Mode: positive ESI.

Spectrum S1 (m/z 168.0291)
> 50 %: 168.0293 [precursor] | 20–50 %: 94.0419 [C6H6O+•] 109.0289 [C6H5O2+] | 5–20 %: 78.0345 [C5H4N+] 84.9604 120.0209 122.0365 150.0188 [C7H4NO3+] | ≤ 5 %: 56.9657 63.0173 72.0715 76.0328 92.0262 [C6H4O+•] 96.0533 102.9706 107.0859 109.0654 116.1156 117.9845 136.0153 144.9976 150.9095
Result: Ion C7H6NO4+, likely [M+H]+ of C7H5NO4; structure open. Estimated probability 0.96.

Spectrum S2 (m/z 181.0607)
> 50 %: 181.0610 [precursor] | 20–50 %: 117.0452 [C7H5N2+] 148.0395 | 5–20 %: 65.0394 [C5H5+] 80.0502 [C5H6N+] 90.0345 [C6H4N+] 93.0341 [C6H5O+] 104.0500 [C7H6N+] 105.0578 [C7H7N+•] 106.0418 [C7H6O+•] 118.0529 [C7H6N2+•] 123.0420 133.0525 135.0555 [C7H7N2O+] 136.0396 [C7H6NO2+] | ≤ 5 %: 81.0342 [C5H5O+] 92.0501 [C6H6N+] 107.0608 108.0449 [C6H6NO+] 120.0448 [C7H6NO+] 121.0288 [C7H5O2+] 135.0681 146.0476 [C8H6N2O+•] 163.0503 [C8H7N2O2+]
Result: Ion C8H9N2O3+, likely [M+H]+ of C8H8N2O3; structure open. Estimated probability 0.84.

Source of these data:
Mass spectrometer: Q Exactive
Preparation in this study: Chemical standards in a 96-well plate, analysed by LC-MS/MS on a Q Exactive, positive mode (p).
This injection: method: Q Exactive, positive mode, LC-MS/MS; run type: standard
Data set: MSMS-Chooser - GNPS00006
Repository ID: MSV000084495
